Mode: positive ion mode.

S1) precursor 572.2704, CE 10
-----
Ion at 195.1378, int. 2
Ion at 197.0808, int. 100 [C10H13O4+]
Ion at 198.0838, int. 2
Ion at 347.1853, int. 4 [C20H27O5+]
Ion at 361.2011, int. 6 [C21H29O5+]
Ion at 379.2115, int. 72 [C21H31O6+]
Ion at 379.3055, int. 1
Ion at 380.2146, int. 2
Ion at 572.2685, int. 2 [C27H42NO12+ (precursor)]
-----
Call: C27H42NO12+; most likely C27H38O12 as [M+NH4]+. No structure assigned. Estimated probability 0.93.

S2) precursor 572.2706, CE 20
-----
Ion at 104.0724, int. 3
Ion at 129.0372, int. 3
Ion at 178.2292, int. 3
Ion at 197.0810, int. 100 [C10H13O4+]
Ion at 357.2775, int. 3
Ion at 379.2126, int. 3
Ion at 497.5383, int. 2
Ion at 542.4035, int. 3
-----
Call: C27H42NO12+; most likely C27H38O12 as [M+NH4]+. No structure assigned. Estimated probability 0.96.

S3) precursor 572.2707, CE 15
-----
Ion at 104.9574, int. 2
Ion at 195.1381, int. 2
Ion at 197.0809, int. 100 [C10H13O4+]
Ion at 214.1363, int. 2
Ion at 222.1304, int. 1
Ion at 237.1143, int. 2
Ion at 347.1855, int. 3
Ion at 353.2486, int. 2
Ion at 357.2814, int. 2
Ion at 361.2017, int. 6 [C21H29O5+]
Ion at 379.2116, int. 15 [C21H31O6+]
Ion at 396.3121, int. 2
Ion at 446.1534, int. 2
Ion at 526.9862, int. 2
-----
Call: C27H42NO12+; most likely C27H38O12 as [M+NH4]+. No structure assigned. Estimated probability 0.95.

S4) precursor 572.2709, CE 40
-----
Ion at 81.0699, int. 2
Ion at 85.0285, int. 1
Ion at 89.0598, int. 1
Ion at 135.1170, int. 1
Ion at 141.0183, int. 1
Ion at 151.0756, int. 2
Ion at 153.0547, int. 1
Ion at 169.0861, int. 2
Ion at 197.0811, int. 100 [C10H13O4+]
-----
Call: C27H42NO12+; most likely C27H38O12 as [M+NH4]+. No structure assigned. Estimated probability 0.80.

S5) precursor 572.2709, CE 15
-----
Ion at 195.1384, int. 2
Ion at 197.0812, int. 100 [C10H13O4+]
Ion at 347.1861, int. 3
Ion at 361.2016, int. 4
Ion at 379.2121, int. 15 [C21H31O6+]
Ion at 379.3058, int. 8
Ion at 393.2842, int. 4
Ion at 394.2916, int. 2
Ion at 396.3123, int. 2
Ion at 443.2661, int. 3
-----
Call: C27H42NO12+; most likely C27H38O12 as [M+NH4]+. No structure assigned. Estimated probability 0.93.

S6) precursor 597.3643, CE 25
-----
Ion at 129.0913, int. 10 [C7H13O2+]
Ion at 227.1796, int. 4 [C17H23+]
Ion at 253.1954, int. 7 [C19H25+]
Ion at 255.2109, int. 3
Ion at 323.2738, int. 8 [C24H35+]
Ion at 349.2895, int. 19
Ion at 367.3000, int. 30 [C26H39O+]
Ion at 385.3106, int. 100 [C26H41O2+]
Ion at 403.3212, int. 11 [C26H43O3+]
Ion at 471.2689, int. 6
Ion at 472.2717, int. 14
Ion at 543.3323, int. 8 [C32H47O7+ (loss of 3 H2O)]
Ion at 561.3432, int. 6 [C32H49O8+ (loss of 2 H2O)]
Ion at 597.3561, int. 21
-----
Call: The ion is C32H53O10+. Likely class: Steroids and steroid derivatives. Estimated probability 0.99.

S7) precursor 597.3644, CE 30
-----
Ion at 129.0912, int. 14 [C7H13O2+]
Ion at 215.1798, int. 7 [C16H23+]
Ion at 227.1796, int. 9 [C17H23+]
Ion at 241.1953, int. 7 [C18H25+]
Ion at 253.1954, int. 15 [C19H25+]
Ion at 323.2737, int. 8 [C24H35+]
Ion at 346.1842, int. 8
Ion at 347.1874, int. 8
Ion at 349.2893, int. 24
Ion at 367.2998, int. 31 [C26H39O+]
Ion at 385.3105, int. 100 [C26H41O2+]
Ion at 471.2685, int. 24
Ion at 472.2713, int. 53
Ion at 597.3562, int. 19
-----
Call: The ion is C32H53O10+. Likely class: Steroids and steroid derivatives. Estimated probability 0.95.

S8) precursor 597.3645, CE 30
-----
Ion at 113.0960, int. 9 [C7H13O+]
Ion at 129.0909, int. 10 [C7H13O2+]
Ion at 205.0159, int. 7
Ion at 215.1795, int. 9 [C16H23+]
Ion at 253.1949, int. 11 [C19H25+]
Ion at 323.2743, int. 10 [C24H35+]
Ion at 346.1842, int. 20
Ion at 347.1866, int. 17 [C20H27O5+]
Ion at 349.2892, int. 18
Ion at 367.2998, int. 28 [C26H39O+]
Ion at 385.3101, int. 100 [C26H41O2+]
Ion at 470.2642, int. 9
Ion at 471.2683, int. 41
Ion at 472.2707, int. 84
-----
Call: The ion is C32H53O10+. Estimated probability 0.95.

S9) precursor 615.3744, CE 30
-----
Ion at 111.0803, int. 5 [C7H11O+]
Ion at 129.0910, int. 14 [C7H13O2+]
Ion at 141.0181, int. 4 [C6H5O4+]
Ion at 197.0809, int. 29 [C10H13O4+]
Ion at 227.1794, int. 5 [C17H23+]
Ion at 239.1794, int. 4 [C18H23+]
Ion at 241.1951, int. 4 [C18H25+]
Ion at 253.1951, int. 10 [C19H25+]
Ion at 255.2106, int. 4 [C19H27+]
Ion at 323.2733, int. 8 [C24H35+]
Ion at 349.2892, int. 17
Ion at 367.2997, int. 20
Ion at 385.3102, int. 100 [C26H41O2+]
Ion at 403.3208, int. 16 [C26H43O3+]
-----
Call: C32H55O11+; most likely C32H54O11 as [M+H]+. No structure assigned. Likely class: Steroids and steroid derivatives. Estimated probability 0.89.

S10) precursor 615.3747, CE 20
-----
Ion at 129.0910, int. 8 [C7H13O2+]
Ion at 137.8261, int. 4
Ion at 197.0810, int. 10 [C10H13O4+]
Ion at 265.2210, int. 4
Ion at 296.7763, int. 4
Ion at 323.2734, int. 5 [C24H35+]
Ion at 349.2889, int. 9
Ion at 356.1778, int. 4
Ion at 367.2999, int. 16
Ion at 385.3102, int. 100 [C26H41O2+]
Ion at 403.3206, int. 71 [C26H43O3+]
Ion at 439.3258, int. 4
Ion at 488.8094, int. 4
Ion at 543.3337, int. 5 [C32H47O7+ (loss of H8O4)]
-----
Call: C32H55O11+; most likely C32H54O11 as [M+H]+. No structure assigned. Likely class: Steroids and steroid derivatives. Estimated probability 0.92.

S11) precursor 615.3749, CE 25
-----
Ion at 111.0805, int. 3
Ion at 129.0910, int. 11 [C7H13O2+]
Ion at 141.0184, int. 3
Ion at 197.0813, int. 14 [C10H13O4+]
Ion at 239.1796, int. 4
Ion at 253.1955, int. 5 [C19H25+]
Ion at 323.2729, int. 5 [C24H35+]
Ion at 325.9639, int. 3
Ion at 349.2894, int. 12
Ion at 356.7953, int. 3
Ion at 367.3000, int. 18
Ion at 385.3108, int. 100 [C26H41O2+]
Ion at 403.3216, int. 38 [C26H43O3+]
Ion at 439.3253, int. 3
-----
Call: C32H55O11+; most likely C32H54O11 as [M+H]+. No structure assigned. Likely class: Steroids and steroid derivatives. Estimated probability 0.90.

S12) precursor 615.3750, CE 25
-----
Ion at 97.9719, int. 2
Ion at 111.0803, int. 3
Ion at 113.0962, int. 3
Ion at 129.0913, int. 10 [C7H13O2+]
Ion at 141.0181, int. 3
Ion at 197.0807, int. 8 [C10H13O4+]
Ion at 239.1790, int. 4
Ion at 323.2725, int. 6
Ion at 349.2889, int. 12
Ion at 367.2995, int. 16
Ion at 385.3100, int. 100 [C26H41O2+]
Ion at 403.3208, int. 36 [C26H43O3+]
Ion at 424.1185, int. 3
Ion at 439.3233, int. 4
-----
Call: C32H55O11+; most likely C32H54O11 as [M+H]+. No structure assigned. Likely class: Steroids and steroid derivatives. Estimated probability 0.91.

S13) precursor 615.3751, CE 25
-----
Ion at 111.0807, int. 4
Ion at 129.0910, int. 10 [C7H13O2+]
Ion at 197.0809, int. 12 [C10H13O4+]
Ion at 215.1796, int. 5 [C16H23+]
Ion at 241.1952, int. 3
Ion at 253.1956, int. 6 [C19H25+]
Ion at 323.2727, int. 7
Ion at 349.2901, int. 12
Ion at 367.3004, int. 20
Ion at 385.3108, int. 100 [C26H41O2+]
Ion at 403.3214, int. 54 [C26H43O3+]
Ion at 421.3328, int. 4 [C26H45O4+]
Ion at 543.3323, int. 3
Ion at 561.3431, int. 5 [C32H49O8+ (loss of 3 H2O)]
-----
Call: C32H55O11+; most likely C32H54O11 as [M+H]+. No structure assigned. Likely class: Steroids and steroid derivatives. Estimated probability 0.91.

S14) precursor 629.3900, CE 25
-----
Ion at 117.0850, int. 10
Ion at 141.0181, int. 5 [C6H5O4+]
Ion at 143.1066, int. 11 [C8H15O2+]
Ion at 162.1123, int. 5
Ion at 253.1952, int. 14 [C19H25+]
Ion at 313.1522, int. 6
Ion at 323.2736, int. 5 [C24H35+]
Ion at 356.2664, int. 6
Ion at 357.2788, int. 26 [C24H37O2+]
Ion at 363.3049, int. 8
Ion at 381.3151, int. 58
Ion at 399.3256, int. 100 [C27H43O2+]
Ion at 417.3362, int. 19 [C27H45O3+]
Ion at 569.2263, int. 4
-----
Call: C33H57O11+; most likely C33H56O11 as [M+H]+. No structure assigned. Likely class: Steroids and steroid derivatives. Estimated probability 0.93.

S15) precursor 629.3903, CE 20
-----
Ion at 117.0852, int. 3
Ion at 143.1069, int. 7 [C8H15O2+]
Ion at 253.1956, int. 5 [C19H25+]
Ion at 323.2737, int. 2
Ion at 357.2793, int. 4 [C24H37O2+]
Ion at 363.3051, int. 5
Ion at 381.3157, int. 34
Ion at 399.3263, int. 100 [C27H43O2+]
Ion at 417.3369, int. 35 [C27H45O3+]
Ion at 435.3473, int. 6 [C27H47O4+]
Ion at 436.2029, int. 2
Ion at 453.3584, int. 4
Ion at 569.2267, int. 3
Ion at 570.2257, int. 3
-----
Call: C33H57O11+; most likely C33H56O11 as [M+H]+. No structure assigned. Likely class: Steroids and steroid derivatives. Estimated probability 0.94.

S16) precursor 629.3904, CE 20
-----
Ion at 61.0397, int. 6
Ion at 117.0851, int. 11
Ion at 253.1942, int. 6
Ion at 356.2654, int. 6
Ion at 357.2794, int. 55 [C24H37O2+]
Ion at 363.3044, int. 8
Ion at 381.3156, int. 59
Ion at 399.3257, int. 100 [C27H43O2+]
Ion at 414.3015, int. 11
Ion at 417.3071, int. 10
Ion at 417.3367, int. 30 [C27H45O3+]
Ion at 435.3487, int. 7 [C27H47O4+]
Ion at 569.2281, int. 16
Ion at 575.3552, int. 7
-----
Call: C33H57O11+; most likely C33H56O11 as [M+H]+. No structure assigned. Estimated probability 0.91.

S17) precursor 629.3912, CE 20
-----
Ion at 105.1253, int. 2
Ion at 133.0859, int. 3
Ion at 143.1068, int. 7 [C8H15O2+]
Ion at 178.2265, int. 5
Ion at 253.1953, int. 5 [C19H25+]
Ion at 323.2746, int. 3
Ion at 363.3057, int. 7
Ion at 381.3159, int. 37
Ion at 399.3264, int. 100 [C27H43O2+]
Ion at 399.3568, int. 3
Ion at 417.3371, int. 40 [C27H45O3+]
Ion at 435.3489, int. 6 [C27H47O4+]
Ion at 453.3587, int. 6 [C27H49O5+]
Ion at 570.2261, int. 3
-----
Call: C33H57O11+; most likely C33H56O11 as [M+H]+. No structure assigned. Likely class: Steroids and steroid derivatives. Estimated probability 0.93.

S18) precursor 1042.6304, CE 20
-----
Ion at 65.0601, int. 2
Ion at 101.0039, int. 2
Ion at 110.1196, int. 1
Ion at 257.2269, int. 100 [C19H29+]
Ion at 283.2432, int. 3
Ion at 301.2538, int. 4 [C21H33O+]
Ion at 414.3011, int. 15 [C26H40NO3+]
Ion at 432.3123, int. 6 [C26H42NO4+]
Ion at 433.2611, int. 8
Ion at 583.9777, int. 2
Ion at 772.1575, int. 2
Ion at 931.6467, int. 2
Ion at 990.0326, int. 2
Ion at 991.8110, int. 2
-----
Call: C54H92NO18+; most likely C27H44O9 as [2M+NH4]+. No structure assigned. Likely class: Steroids and steroid derivatives. Another ion of the same compound would help confirm this. Estimated probability 0.91.

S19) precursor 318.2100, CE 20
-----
Ion at 76.0217, int. 4 [C2H6NS+]
Ion at 77.0058, int. 71 [C2H5OS+]
Ion at 94.0323, int. 100 [C2H8NOS+]
Ion at 95.0856, int. 3
Ion at 109.1013, int. 3
Ion at 165.1639, int. 6 [C12H21+]
Ion at 189.1639, int. 5 [C14H21+]
Ion at 241.1801, int. 3
Ion at 243.1746, int. 3
Ion at 295.0896, int. 8
Ion at 295.1213, int. 2
Ion at 295.1583, int. 2
Ion at 300.2009, int. 5
Ion at 318.2113, int. 17 [C16H32NO3S+ (precursor)]
-----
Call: The ion is C16H32NO3S+. Estimated probability 0.91.

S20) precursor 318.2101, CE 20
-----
Ion at 76.0217, int. 2
Ion at 77.0059, int. 69 [C2H5OS+]
Ion at 94.0324, int. 100 [C2H8NOS+]
Ion at 165.1641, int. 2
Ion at 189.1641, int. 2
Ion at 258.1529, int. 3
Ion at 277.1104, int. 3
Ion at 292.0769, int. 2
Ion at 295.0903, int. 16
Ion at 295.1210, int. 3
Ion at 300.2008, int. 2
Ion at 300.2179, int. 10
Ion at 318.2119, int. 6 [C16H32NO3S+ (precursor)]
-----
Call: The ion is C16H32NO3S+. Estimated probability 0.91.

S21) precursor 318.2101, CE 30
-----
Ion at 58.9950, int. 2
Ion at 76.0217, int. 4
Ion at 77.0058, int. 100 [C2H5OS+]
Ion at 81.0700, int. 4 [C6H9+]
Ion at 91.0543, int. 2
Ion at 94.0323, int. 48 [C2H8NOS+]
Ion at 95.0857, int. 5 [C7H11+]
Ion at 109.1013, int. 5 [C8H13+]
Ion at 119.0855, int. 2
Ion at 133.1012, int. 2
Ion at 165.1637, int. 3
Ion at 179.0703, int. 4
Ion at 180.0737, int. 4
Ion at 295.0894, int. 4
-----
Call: The ion is C16H32NO3S+. Estimated probability 0.91.

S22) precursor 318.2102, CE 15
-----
Ion at 76.0216, int. 2
Ion at 77.0058, int. 47 [C2H5OS+]
Ion at 94.0324, int. 100 [C2H8NOS+]
Ion at 165.1638, int. 2
Ion at 189.1638, int. 1
Ion at 241.1801, int. 3
Ion at 243.1744, int. 3
Ion at 277.0891, int. 2
Ion at 292.0764, int. 2
Ion at 295.0892, int. 6
Ion at 295.1212, int. 2
Ion at 295.1582, int. 2
Ion at 300.2008, int. 5
Ion at 318.2109, int. 38 [C16H32NO3S+ (precursor)]
-----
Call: The ion is C16H32NO3S+. Estimated probability 0.91.

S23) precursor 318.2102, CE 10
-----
Ion at 77.0058, int. 24 [C2H5OS+]
Ion at 94.0324, int. 68 [C2H8NOS+]
Ion at 241.1798, int. 1
Ion at 243.1744, int. 2
Ion at 277.0890, int. 2
Ion at 277.1098, int. 1
Ion at 295.0876, int. 2
Ion at 295.1213, int. 2
Ion at 295.1582, int. 1
Ion at 300.2004, int. 4 [C16H30NO2S+ (loss of H2O)]
Ion at 318.2102, int. 100 [C16H32NO3S+ (precursor)]
-----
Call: The ion is C16H32NO3S+. Estimated probability 0.91.

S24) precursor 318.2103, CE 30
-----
Ion at 58.9951, int. 2
Ion at 60.0810, int. 3
Ion at 76.0217, int. 2
Ion at 77.0058, int. 100 [C2H5OS+]
Ion at 81.0701, int. 4 [C6H9+]
Ion at 85.0287, int. 24 [C4H5O2+]
Ion at 86.0321, int. 11
Ion at 87.0329, int. 7
Ion at 94.0324, int. 48 [C2H8NOS+]
Ion at 95.0859, int. 5 [C7H11+]
Ion at 119.0858, int. 2
Ion at 137.1328, int. 4
Ion at 161.1327, int. 3
Ion at 259.1808, int. 3
-----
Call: The ion is C16H32NO3S+. Estimated probability 0.96.

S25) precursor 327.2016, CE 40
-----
Ion at 81.0699, int. 5 [C6H9+]
Ion at 85.0283, int. 6 [C4H5O2+]
Ion at 87.0441, int. 5 [C4H7O2+]
Ion at 89.0599, int. 100 [C4H9O2+ from *CCOCCO]
Ion at 93.0699, int. 4 [C7H9+]
Ion at 98.9841, int. 8
Ion at 105.0699, int. 4
Ion at 133.0858, int. 10 [C6H13O3+ from *CCOCCOCCO]
Ion at 133.1013, int. 5 [C10H13+]
Ion at 145.1010, int. 4 [C11H13+]
Ion at 178.2264, int. 8
Ion at 216.8883, int. 4
Ion at 252.9111, int. 6
Ion at 280.9043, int. 6
-----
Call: [M+H]+ of C14H30O8: heptaethylene glycol, OCCOCCOCCOCCOCCOCCOCCO. Likely class: Organooxygen compounds. Estimated probability 0.95.
Structure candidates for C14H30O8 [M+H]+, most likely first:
  95% heptaethylene glycol, OCCOCCOCCOCCOCCOCCOCCO
  5% not listed

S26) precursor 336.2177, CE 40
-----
Ion at 60.0808, int. 5 [C3H10N+]
Ion at 81.0699, int. 6 [C6H9+]
Ion at 85.0287, int. 100 [C4H5O2+]
Ion at 91.0543, int. 4 [C7H7+]
Ion at 95.0858, int. 6 [C7H11+]
Ion at 121.1015, int. 5 [C9H13+]
Ion at 123.0440, int. 4
Ion at 144.1021, int. 5 [C7H14NO2+]
Ion at 145.1016, int. 4 [C11H13+]
Ion at 175.1120, int. 24 [C12H15O+]
Ion at 193.1225, int. 6 [C12H17O2+]
Ion at 200.8944, int. 4
Ion at 218.9048, int. 5
Ion at 290.1866, int. 5
-----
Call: The ion is C19H30NO4+. Estimated probability 0.98.

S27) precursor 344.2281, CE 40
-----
Ion at 69.0699, int. 3
Ion at 81.0699, int. 2
Ion at 84.9595, int. 2
Ion at 85.0284, int. 5 [C4H5O2+]
Ion at 86.0965, int. 4
Ion at 87.0440, int. 3
Ion at 89.0599, int. 100 [C4H9O2+ from *CCOCCO]
Ion at 93.0699, int. 3
Ion at 133.0860, int. 19 [C6H13O3+ from *CCOCCOCCO]
Ion at 135.0442, int. 7 [C8H7O2+]
Ion at 173.0132, int. 5
Ion at 222.8984, int. 2
Ion at 242.1249, int. 2
Ion at 270.1215, int. 2
-----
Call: [M+NH4]+ of C14H30O8: heptaethylene glycol, OCCOCCOCCOCCOCCOCCOCCO. Likely class: Organooxygen compounds. Estimated probability 0.96.
Structure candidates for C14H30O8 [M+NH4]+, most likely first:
  96% heptaethylene glycol, OCCOCCOCCOCCOCCOCCOCCO
  4% not listed

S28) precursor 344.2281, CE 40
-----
Ion at 67.0542, int. 7 [C5H7+]
Ion at 69.0699, int. 4
Ion at 79.0541, int. 4
Ion at 81.0697, int. 7 [C6H9+]
Ion at 89.0599, int. 100 [C4H9O2+ from *CCOCCO]
Ion at 93.0697, int. 8 [C7H9+]
Ion at 95.0855, int. 6 [C7H11+]
Ion at 107.0854, int. 5 [C8H11+]
Ion at 112.0753, int. 4
Ion at 121.1009, int. 7 [C9H13+]
Ion at 133.0861, int. 22 [C6H13O3+ from *CCOCCOCCO]
Ion at 135.0437, int. 10 [C8H7O2+]
Ion at 173.0137, int. 15
Ion at 194.1900, int. 4 [C13H24N+]
-----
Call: [M+NH4]+ of C14H30O8: heptaethylene glycol, OCCOCCOCCOCCOCCOCCOCCO. Likely class: Organooxygen compounds. Estimated probability 0.93.
Structure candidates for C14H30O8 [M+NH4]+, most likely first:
  93% heptaethylene glycol, OCCOCCOCCOCCOCCOCCOCCO
  7% not listed

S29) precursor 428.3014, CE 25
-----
Ion at 60.0808, int. 4 [C3H10N+]
Ion at 85.0285, int. 5 [C4H5O2+]
Ion at 189.1640, int. 9 [C14H21+]
Ion at 207.1743, int. 3 [C14H23O+]
Ion at 209.1170, int. 4 [C12H17O3+]
Ion at 210.1208, int. 5
Ion at 227.0917, int. 3 [C11H15O5+]
Ion at 292.2019, int. 3
Ion at 335.2373, int. 6
Ion at 351.2167, int. 7 [C20H31O5+ (loss of C3H11NO)]
Ion at 353.2469, int. 6
Ion at 368.0666, int. 3
Ion at 410.2698, int. 3
Ion at 428.3011, int. 100 [C23H42NO6+ (precursor)]
-----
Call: CAR 16:2;O2, C23H41NO6, [M+H]+; acylcarnitine by its class-specific fragments.

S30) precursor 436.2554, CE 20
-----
Ion at 56.0573, int. 5
Ion at 62.0469, int. 5
Ion at 97.1012, int. 5 [C7H13+]
Ion at 109.1014, int. 6 [C8H13+]
Ion at 111.1172, int. 8 [C8H15+]
Ion at 123.1168, int. 7 [C9H15+]
Ion at 178.2279, int. 12
Ion at 189.1642, int. 48 [C14H21+]
Ion at 196.2352, int. 6
Ion at 207.1748, int. 100 [C14H23O+]
Ion at 225.1852, int. 36 [C14H25O2+]
Ion at 395.1163, int. 5
Ion at 396.1354, int. 5
Ion at 413.1049, int. 6
-----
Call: C20H38NO9+; most likely C20H34O9 as [M+NH4]+. No structure assigned. Estimated probability 0.97.

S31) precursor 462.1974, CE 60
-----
Ion at 135.0442, int. 2
Ion at 139.0391, int. 6 [C7H7O3+]
Ion at 153.0548, int. 10 [C8H9O3+]
Ion at 209.1173, int. 100 [C12H17O3+]
-----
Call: C20H32NO11+; most likely C20H28O11 as [M+NH4]+. No structure assigned. Estimated probability 0.91.

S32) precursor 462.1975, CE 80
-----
Ion at 57.0700, int. 13 [C4H9+]
Ion at 65.0387, int. 3
Ion at 79.0544, int. 3
Ion at 81.0700, int. 2
Ion at 85.0286, int. 3
Ion at 91.0543, int. 2
Ion at 93.0336, int. 2
Ion at 93.0700, int. 2
Ion at 121.0286, int. 12 [C7H5O2+]
Ion at 135.0442, int. 52 [C8H7O2+]
Ion at 139.0391, int. 64 [C7H7O3+]
Ion at 153.0548, int. 85 [C8H9O3+]
Ion at 191.1067, int. 2
Ion at 209.1173, int. 100 [C12H17O3+]
-----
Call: C20H32NO11+; most likely C20H28O11 as [M+NH4]+. No structure assigned. Estimated probability 0.78.

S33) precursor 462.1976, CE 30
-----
Ion at 209.1174, int. 78 [C12H17O3+]
Ion at 251.1280, int. 100 [C14H19O4+]
Ion at 269.1386, int. 8 [C14H21O5+]
-----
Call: C20H32NO11+; most likely C20H28O11 as [M+NH4]+. No structure assigned. Estimated probability 0.98.

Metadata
Species named by the depositors: Homo sapiens
Data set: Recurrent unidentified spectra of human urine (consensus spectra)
